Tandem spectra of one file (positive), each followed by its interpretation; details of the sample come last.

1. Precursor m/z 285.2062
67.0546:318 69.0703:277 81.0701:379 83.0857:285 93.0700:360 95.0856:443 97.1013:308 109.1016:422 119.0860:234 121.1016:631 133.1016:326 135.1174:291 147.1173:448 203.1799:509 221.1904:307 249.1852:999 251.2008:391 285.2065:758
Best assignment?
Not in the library, but it fragments like Neodihydroprotolichesterinic acid (CC1C(=O)OC(CCCCCCCCCC(C)(C)C)C1C(=O)O) offset by -42.0470 = -C3H6. (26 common, 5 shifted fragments) So [M+H]+ of C16H28O4. The formula is firmer than the structure. Retention time: 4.9 min.
Annotated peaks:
67.0546: C5H7+
69.0703: C5H9+
81.0701: C6H9+
83.0857: C6H11+
93.0700: C7H9+ (C9H20O4 lost)
95.0856: C7H11+ (C9H18O4 lost)
97.1013: C7H13+ (C9H16O4 lost)
109.1016: C8H13+ (C8H16O4 lost)
119.0860: C9H11+ (C7H18O4 lost)
121.1016: C9H13+ (C7H16O4 lost)
133.1016: C10H13+ (C6H16O4 lost)
135.1174: C10H15+ (C6H14O4 lost)
147.1173: C11H15+ (C5H14O4 lost)
203.1799: C15H23+ (CH6O4 lost)
221.1904: C15H25O+ (CH2O2 + H2O lost)
249.1852: C16H25O2+ (2 H2O lost)
285.2065: C16H29O4+ precursor

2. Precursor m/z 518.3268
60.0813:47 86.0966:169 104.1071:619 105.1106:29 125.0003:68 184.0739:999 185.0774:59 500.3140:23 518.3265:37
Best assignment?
Fragments are those of a lysophosphatidylcholine. Mass fits LPC 18:3, C26H48NO7P, as [M+H]+. Double-bond position and branching are not determined. Retention time: 4.9 min.
Annotated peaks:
60.0813: C3H10N+
86.0966: C5H12N+
104.1071: C5H14NO+
125.0003: C2H6O4P+
184.0739: C5H15NO4P+
518.3265: C26H49NO7P+ precursor

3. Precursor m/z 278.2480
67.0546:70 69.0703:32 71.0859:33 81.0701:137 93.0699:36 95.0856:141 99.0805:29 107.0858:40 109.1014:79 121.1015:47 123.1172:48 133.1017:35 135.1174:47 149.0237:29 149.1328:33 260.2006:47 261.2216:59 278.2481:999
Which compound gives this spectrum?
Composition C18H32NO+; not identified further. Retention time: 5.1 min.
Annotated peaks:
67.0546: C5H7+
69.0703: C5H9+
71.0859: C5H11+
81.0701: C6H9+ (C12H23NO lost)
93.0699: C7H9+ (C11H23NO lost)
95.0856: C7H11+ (C11H21NO lost)
99.0805: C6H11O+ (C12H21N lost)
107.0858: C8H11+ (C10H21NO lost)
109.1014: C8H13+ (C10H19NO lost)
121.1015: C9H13+ (C9H19NO lost)
123.1172: C9H15+ (C9H17NO lost)
133.1017: C10H13+ (C8H19NO lost)
135.1174: C10H15+ (C8H17NO lost)
149.1328: C11H17+ (C7H15NO lost)
261.2216: C18H29O+ (NH3 lost)
278.2481: C18H32NO+ precursor

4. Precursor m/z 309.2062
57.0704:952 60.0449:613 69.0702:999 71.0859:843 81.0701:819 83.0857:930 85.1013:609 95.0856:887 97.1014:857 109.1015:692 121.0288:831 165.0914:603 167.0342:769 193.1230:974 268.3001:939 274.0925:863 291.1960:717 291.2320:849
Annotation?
Composition C18H29O4+; not identified further. Retention time: 5.2 min.
Annotated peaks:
57.0704: C4H9+
69.0702: C5H9+
71.0859: C5H11+
81.0701: C6H9+
83.0857: C6H11+
85.1013: C6H13+
95.0856: C7H11+
97.1014: C7H13+
109.1015: C8H13+
121.0288: C7H5O2+ (C11H24O2 lost)
165.0914: C10H13O2+ (C8H16O2 lost)
167.0342: C8H7O4+ (C10H22 lost)
193.1230: C12H17O2+ (C6H12O2 lost)
291.1960: C18H27O3+ (H2O lost)

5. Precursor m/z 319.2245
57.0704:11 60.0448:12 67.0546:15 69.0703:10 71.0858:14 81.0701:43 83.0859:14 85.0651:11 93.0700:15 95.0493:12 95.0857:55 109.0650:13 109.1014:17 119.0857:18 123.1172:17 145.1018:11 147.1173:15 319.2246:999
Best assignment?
Composition C18H32NaO3+; not identified further. This ion alone may not settle the call. Retention time: 5.3 min.
Annotated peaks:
57.0704: C4H9+
67.0546: C5H7+
69.0703: C5H9+
71.0858: C5H11+
81.0701: C6H9+
83.0859: C6H11+
85.0651: C5H9O+
93.0700: C7H9+
95.0493: C6H7O+
95.0857: C7H11+
109.0650: C7H9O+
109.1014: C8H13+
119.0857: C9H11+
123.1172: C9H15+ (C9H17NaO3 lost)
145.1018: C11H13+ (C7H19NaO3 lost)
147.1173: C11H15+ (C7H17NaO3 lost)
319.2246: C18H32NaO3+ precursor

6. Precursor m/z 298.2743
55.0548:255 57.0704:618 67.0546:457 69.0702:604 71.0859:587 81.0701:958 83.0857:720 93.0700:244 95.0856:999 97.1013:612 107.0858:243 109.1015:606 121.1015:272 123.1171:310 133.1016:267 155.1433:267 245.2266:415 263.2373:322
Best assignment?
Composition C18H36NO2+; not identified further. Retention time: 5.3 min.
Annotated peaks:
55.0548: C4H7+
57.0704: C4H9+
67.0546: C5H7+
69.0702: C5H9+
71.0859: C5H11+
81.0701: C6H9+
83.0857: C6H11+
93.0700: C7H9+
95.0856: C7H11+
97.1013: C7H13+
107.0858: C8H11+ (C10H25NO2 lost)
109.1015: C8H13+ (C10H23NO2 lost)
121.1015: C9H13+ (C9H23NO2 lost)
123.1171: C9H15+ (C9H21NO2 lost)
133.1016: C10H13+ (C8H23NO2 lost)
155.1433: C10H19O+ (C8H17NO lost)
245.2266: C18H29+ (2 H2O + NH3 lost)
263.2373: C18H31O+ (H2O + NH3 lost)

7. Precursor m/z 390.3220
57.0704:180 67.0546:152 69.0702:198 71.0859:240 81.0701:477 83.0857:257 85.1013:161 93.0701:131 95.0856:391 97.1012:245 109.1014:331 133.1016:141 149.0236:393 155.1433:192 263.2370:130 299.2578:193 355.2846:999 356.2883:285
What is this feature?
Ion C21H44NO5+, likely [M+NH4]+ of C21H40O5; structure open. Retention time: 5.4 min.
Annotated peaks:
57.0704: C4H9+
67.0546: C5H7+
69.0702: C5H9+
71.0859: C5H11+
81.0701: C6H9+
83.0857: C6H11+
85.1013: C6H13+
93.0701: C7H9+
95.0856: C7H11+
97.1012: C7H13+
109.1014: C8H13+
133.1016: C10H13+
155.1433: C10H19O+
263.2370: C18H31O+ (C3H13NO4 lost)
299.2578: C18H35O3+ (C3H9NO2 lost)
355.2846: C21H39O4+ (H2O + NH3 lost)

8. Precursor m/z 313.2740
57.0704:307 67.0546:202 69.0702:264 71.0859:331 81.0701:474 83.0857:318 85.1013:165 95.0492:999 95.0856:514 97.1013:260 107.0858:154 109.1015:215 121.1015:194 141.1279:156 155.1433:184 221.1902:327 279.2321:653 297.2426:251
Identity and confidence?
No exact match. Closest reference: 8-hydroxy-8-(3-octyloxiran-2-yl)octanoic acid, CCCCCCCCC1OC1C(O)CCCCCCC(=O)O ([M+H-H2O]+ 297.2424), shifted by +16.0313 (+CH4). (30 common, 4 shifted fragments) Ion formula C19H37O3+. The scaffold is a hypothesis. Retention time: 5.4 min.
Annotated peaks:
57.0704: C4H9+
67.0546: C5H7+
69.0702: C5H9+
71.0859: C5H11+
81.0701: C6H9+
83.0857: C6H11+
85.1013: C6H13+
95.0856: C7H11+
97.1013: C7H13+
107.0858: C8H11+
109.1015: C8H13+
121.1015: C9H13+ (C10H24O3 lost)
141.1279: C9H17O+ (C10H20O2 lost)
155.1433: C10H19O+ (C9H18O2 lost)
279.2321: C18H31O2+ (CH6O lost)
297.2426: C18H33O3+ (CH4 lost)

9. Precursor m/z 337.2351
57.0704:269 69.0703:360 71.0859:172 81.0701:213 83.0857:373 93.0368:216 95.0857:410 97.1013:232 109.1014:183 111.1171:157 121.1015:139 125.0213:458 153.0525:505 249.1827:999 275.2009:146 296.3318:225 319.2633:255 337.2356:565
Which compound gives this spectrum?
Composition C18H34NaO4+; not identified further. This ion alone may not settle the call. Retention time: 5.4 min.
Annotated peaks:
57.0704: C4H9+
69.0703: C5H9+
71.0859: C5H11+
81.0701: C6H9+
83.0857: C6H11+
95.0857: C7H11+
97.1013: C7H13+
109.1014: C8H13+
111.1171: C8H15+
121.1015: C9H13+
125.0213: C4H6NaO3+
153.0525: C6H10NaO3+ (C12H24O lost)
249.1827: C14H26NaO2+ (C4H8O2 lost)
337.2356: C18H34NaO4+ precursor

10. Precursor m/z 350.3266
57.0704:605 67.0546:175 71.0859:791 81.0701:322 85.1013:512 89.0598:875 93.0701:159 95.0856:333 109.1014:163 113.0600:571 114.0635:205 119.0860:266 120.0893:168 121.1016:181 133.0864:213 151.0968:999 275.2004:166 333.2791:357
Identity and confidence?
Ion C19H44NO4+, likely [M+NH4]+ of C19H40O4; structure open. Retention time: 5.5 min.
Annotated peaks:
57.0704: C4H9+
67.0546: C5H7+
71.0859: C5H11+
81.0701: C6H9+
85.1013: C6H13+
93.0701: C7H9+
95.0856: C7H11+
109.1014: C8H13+
113.0600: C6H9O2+
119.0860: C9H11+
121.1016: C9H13+
151.0968: C6H15O4+ (C13H29N lost)
Ranked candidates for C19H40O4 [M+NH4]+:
0.44 2-[2-(2-tridecoxyethoxy)ethoxy]ethanol, CCCCCCCCCCCCCOCCOCCOCCO
0.04 2-[2-[2-(11-methyldodecoxy)ethoxy]ethoxy]ethanol, CC(C)CCCCCCCCCCOCCOCCOCCO
0.52 none of these

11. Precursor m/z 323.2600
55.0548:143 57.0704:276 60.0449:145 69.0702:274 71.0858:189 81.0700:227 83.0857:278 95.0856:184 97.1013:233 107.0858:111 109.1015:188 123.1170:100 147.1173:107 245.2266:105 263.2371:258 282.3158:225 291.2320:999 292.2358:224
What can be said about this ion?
Composition C20H35O3+; not identified further. Retention time: 5.5 min.
Annotated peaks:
55.0548: C4H7+
57.0704: C4H9+
69.0702: C5H9+
71.0858: C5H11+
81.0700: C6H9+
83.0857: C6H11+
95.0856: C7H11+
97.1013: C7H13+
107.0858: C8H11+
109.1015: C8H13+
123.1170: C9H15+
147.1173: C11H15+ (C9H20O3 lost)
245.2266: C18H29+ (C2H6O3 lost)
263.2371: C18H31O+ (C2H4O2 lost)
291.2320: C19H31O2+ (CH4O lost)

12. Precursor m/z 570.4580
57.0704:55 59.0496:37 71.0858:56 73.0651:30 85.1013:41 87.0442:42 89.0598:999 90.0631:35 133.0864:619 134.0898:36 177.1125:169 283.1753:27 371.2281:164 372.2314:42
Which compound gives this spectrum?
Ion C29H64NO9+, likely [M+NH4]+ of C29H60O9; structure open. Class: Organooxygen compounds. Retention time: 5.5 min.
Annotated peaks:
57.0704: C4H9+
71.0858: C5H11+
85.1013: C6H13+
87.0442: C4H7O2+
89.0598: C4H9O2+
133.0864: C6H13O3+
177.1125: C8H17O4+
371.2281: C16H35O9+ (C13H29N lost)
Ranked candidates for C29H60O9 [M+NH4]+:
0.26 CCCCCCCCCCCC(C)OCCOCCOCCOCCOCCOCCOCCOCCO
0.14 CCCCCCCCCCCCCOCCOCCOCCOCCOCCOCCOCCOCCO
0.04 CCCCCCCCCCC(CC)OCCOCCOCCOCCOCCOCCOCCOCCO (in silico)
0.03 CCCCCCC(CCCCCC)OCCOCCOCCOCCOCCOCCOCCOCCO (in silico)
0.53 none of these

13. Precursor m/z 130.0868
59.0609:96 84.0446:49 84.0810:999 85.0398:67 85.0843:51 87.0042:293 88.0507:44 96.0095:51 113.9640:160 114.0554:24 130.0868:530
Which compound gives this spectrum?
Ion C6H12NO2+, likely [M+H]+ of C6H11NO2; structure open. Class: Carboxylic acids and derivatives. Retention time: 5.8 min.
Annotated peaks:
84.0446: C4H6NO+ (C2H6O lost)
84.0810: C5H10N+ (CH2O2 lost)
130.0868: C6H12NO2+ precursor
Ranked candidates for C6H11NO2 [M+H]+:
0.30 Pipecolic acid, O=C(O)C1CCCCN1
0.70 none of these

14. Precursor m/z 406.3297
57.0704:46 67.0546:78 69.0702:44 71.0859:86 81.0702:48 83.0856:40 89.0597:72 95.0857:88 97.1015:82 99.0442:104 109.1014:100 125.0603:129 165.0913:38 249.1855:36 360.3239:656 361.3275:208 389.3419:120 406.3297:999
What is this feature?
Ion C23H45NNaO3+, likely [M+Na]+ of C23H45NO3; structure open. This ion alone may not settle the call. Retention time: 5.8 min.
Annotated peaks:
57.0704: C4H9+
67.0546: C5H7+
69.0702: C5H9+
71.0859: C5H11+
81.0702: C6H9+
83.0856: C6H11+
95.0857: C7H11+
97.1015: C7H13+
99.0442: C5H7O2+
109.1014: C8H13+
125.0603: C7H9O2+
165.0913: C10H13O2+
360.3239: C22H43NNaO+ (CH2O2 lost)
406.3297: C23H45NNaO3+ precursor

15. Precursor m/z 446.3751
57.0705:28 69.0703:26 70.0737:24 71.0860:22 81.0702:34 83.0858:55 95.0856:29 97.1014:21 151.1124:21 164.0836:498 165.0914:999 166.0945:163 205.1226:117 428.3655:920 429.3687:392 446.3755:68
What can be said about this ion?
Ion C27H48N3O2+; neutral C27H47N3O2, RDBE 6; structure open. Retention time: 5.9 min.
Annotated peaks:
83.0858: C6H11+
164.0836: C10H12O2+•
165.0914: C10H13O2+
205.1226: C13H17O2+
428.3655: C27H46N3O+ (H2O lost)
446.3755: C27H48N3O2+ precursor

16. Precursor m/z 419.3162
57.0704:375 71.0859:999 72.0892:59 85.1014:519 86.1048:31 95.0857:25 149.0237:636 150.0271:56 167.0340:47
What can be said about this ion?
Level 4: C26H43O4+. Retention time: 6.0 min.
Annotated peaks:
57.0704: C4H9+
71.0859: C5H11+
85.1014: C6H13+
149.0237: C8H5O3+
167.0340: C8H7O4+

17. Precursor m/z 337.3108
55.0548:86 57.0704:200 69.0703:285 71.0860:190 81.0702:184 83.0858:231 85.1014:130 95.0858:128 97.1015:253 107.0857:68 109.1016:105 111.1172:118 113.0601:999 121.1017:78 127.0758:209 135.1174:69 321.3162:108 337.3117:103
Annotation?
Composition C22H41O2+; not identified further. Retention time: 6.1 min.
Annotated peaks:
55.0548: C4H7+
57.0704: C4H9+
69.0703: C5H9+
71.0860: C5H11+
81.0702: C6H9+
83.0858: C6H11+
85.1014: C6H13+
95.0858: C7H11+
97.1015: C7H13+
107.0857: C8H11+
109.1016: C8H13+
111.1172: C8H15+
113.0601: C6H9O2+
121.1017: C9H13+
127.0758: C7H11O2+
135.1174: C10H15+
337.3117: C22H41O2+ precursor

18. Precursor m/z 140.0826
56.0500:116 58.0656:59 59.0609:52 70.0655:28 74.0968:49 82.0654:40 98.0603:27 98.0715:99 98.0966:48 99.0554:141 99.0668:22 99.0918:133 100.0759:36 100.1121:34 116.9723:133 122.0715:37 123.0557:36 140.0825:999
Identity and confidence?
Composition C6H10N3O+; not identified further. Retention time: 6.1 min.
Annotated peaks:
56.0500: C3H6N+ (C3H4N2O lost)
58.0656: C3H8N+ (C3H2N2O lost)
59.0609: C2H7N2+ (C4H3NO lost)
70.0655: C4H8N+ (C2H2N2O lost)
82.0654: C5H8N+ (CH2N2O lost)
98.0603: C5H8NO+ (CH2N2 lost)
98.0715: C4H8N3+ (C2H2O lost)
99.0554: C4H7N2O+ (C2H3N lost)
100.0759: C5H10NO+ (CN2 lost)
122.0715: C6H8N3+ (H2O lost)
123.0557: C6H7N2O+ (NH3 lost)
140.0825: C6H10N3O+ precursor

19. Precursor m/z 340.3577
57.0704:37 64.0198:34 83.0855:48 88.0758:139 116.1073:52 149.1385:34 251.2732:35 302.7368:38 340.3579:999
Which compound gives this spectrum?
Composition C22H46NO+; not identified further. Retention time: 6.6 min.
Annotated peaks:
57.0704: C4H9+
83.0855: C6H11+
88.0758: C4H10NO+
116.1073: C6H14NO+
251.2732: C18H35+ (C4H11NO lost)
340.3579: C22H46NO+ precursor
Ranked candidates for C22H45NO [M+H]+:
0.20 Docosanamide, CCCCCCCCCCCCCCCCCCCCCC(N)=O
0.80 none of these

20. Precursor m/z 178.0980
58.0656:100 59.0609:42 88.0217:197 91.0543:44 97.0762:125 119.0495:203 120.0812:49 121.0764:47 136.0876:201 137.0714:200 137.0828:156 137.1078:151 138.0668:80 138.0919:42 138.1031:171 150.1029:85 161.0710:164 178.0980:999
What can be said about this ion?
Composition C9H12N3O+; not identified further. Retention time: 6.8 min.
Annotated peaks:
58.0656: C3H8N+ (C6H4N2O lost)
59.0609: C2H7N2+ (C7H5NO lost)
91.0543: C7H7+ (C2H5N3O lost)
97.0762: C5H9N2+ (C4H3NO lost)
119.0495: C8H7O+ (CH5N3 lost)
120.0812: C8H10N+ (CH2N2O lost)
121.0764: C7H9N2+ (C2H3NO lost)
136.0876: C7H10N3+ (C2H2O lost)
137.0714: C7H9N2O+ (C2H3N lost)
138.0668: C6H8N3O+ (C3H4 lost)
138.0919: C8H12NO+ (CN2 lost)
150.1029: C8H12N3+ (CO lost)
161.0710: C9H9N2O+ (NH3 lost)
178.0980: C9H12N3O+ precursor

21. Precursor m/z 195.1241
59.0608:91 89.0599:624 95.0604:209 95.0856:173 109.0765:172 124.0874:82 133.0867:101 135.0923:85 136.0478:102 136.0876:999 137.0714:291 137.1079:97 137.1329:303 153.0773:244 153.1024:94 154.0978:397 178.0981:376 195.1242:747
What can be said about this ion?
Composition C9H15N4O+; not identified further. This ion alone may not settle the call. Retention time: 7.1 min.
Annotated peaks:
59.0608: C2H7N2+ (C7H8N2O lost)
95.0604: C5H7N2+ (C4H8N2O lost)
95.0856: C7H11+ (C2H4N4O lost)
109.0765: C6H9N2+ (C3H6N2O lost)
124.0874: C6H10N3+ (C3H5NO lost)
135.0923: C8H11N2+ (CH4N2O lost)
136.0876: C7H10N3+ (C2H5NO lost)
137.0714: C7H9N2O+ (C2H6N2 lost)
137.1079: C8H13N2+ (CH2N2O lost)
153.0773: C6H9N4O+ (C3H6 lost)
153.1024: C8H13N2O+ (CH2N2 lost)
154.0978: C7H12N3O+ (C2H3N lost)
178.0981: C9H12N3O+ (NH3 lost)
195.1242: C9H15N4O+ precursor

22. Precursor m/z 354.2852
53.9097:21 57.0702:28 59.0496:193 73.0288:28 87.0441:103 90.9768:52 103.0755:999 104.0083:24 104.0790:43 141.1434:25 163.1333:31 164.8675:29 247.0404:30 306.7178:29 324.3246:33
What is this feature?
Ion C17H40NO6+, likely [M+NH4]+ of C17H36O6; structure open. Class: Organooxygen compounds. Retention time: 7.4 min.
Annotated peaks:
59.0496: C3H7O+
87.0441: C4H7O2+
103.0755: C5H11O2+
Ranked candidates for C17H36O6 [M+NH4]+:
0.40 CCCCOCCOCCOCOCCOCCOCCCC
0.60 none of these

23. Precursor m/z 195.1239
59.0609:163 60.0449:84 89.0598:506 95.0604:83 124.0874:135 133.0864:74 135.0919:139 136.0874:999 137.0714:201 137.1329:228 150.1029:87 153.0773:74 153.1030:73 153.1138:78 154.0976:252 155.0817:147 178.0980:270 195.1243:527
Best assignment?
Composition C9H15N4O+; not identified further. This ion alone may not settle the call. Retention time: 7.5 min.
Annotated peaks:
59.0609: C2H7N2+ (C7H8N2O lost)
60.0449: C2H6NO+ (C7H9N3 lost)
95.0604: C5H7N2+ (C4H8N2O lost)
124.0874: C6H10N3+ (C3H5NO lost)
135.0919: C8H11N2+ (CH4N2O lost)
136.0874: C7H10N3+ (C2H5NO lost)
137.0714: C7H9N2O+ (C2H6N2 lost)
150.1029: C8H12N3+ (CH3NO lost)
153.0773: C6H9N4O+ (C3H6 lost)
153.1030: C8H13N2O+ (CH2N2 lost)
153.1138: C7H13N4+ (C2H2O lost)
154.0976: C7H12N3O+ (C2H3N lost)
178.0980: C9H12N3O+ (NH3 lost)
195.1243: C9H15N4O+ precursor

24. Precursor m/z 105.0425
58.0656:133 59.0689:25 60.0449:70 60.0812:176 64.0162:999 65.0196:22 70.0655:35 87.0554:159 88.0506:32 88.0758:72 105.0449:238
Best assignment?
Composition C4H6N2Na+; not identified further. This ion alone may not settle the call. Retention time: 7.7 min.
Annotated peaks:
64.0162: C2H3NNa+ (C2H3N lost)

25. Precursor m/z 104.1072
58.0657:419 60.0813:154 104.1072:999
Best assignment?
Composition C5H14NO+; not identified further. Retention time: 8.4 min.
Annotated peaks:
58.0657: C3H8N+ (C2H6O lost)
60.0813: C3H10N+ (C2H4O lost)
104.1072: C5H14NO+ precursor

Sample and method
Species: Mus musculus
Mass spectrometer: Q Exactive
Sample metadata: time: 10 weeks; material: blood plasma
Study: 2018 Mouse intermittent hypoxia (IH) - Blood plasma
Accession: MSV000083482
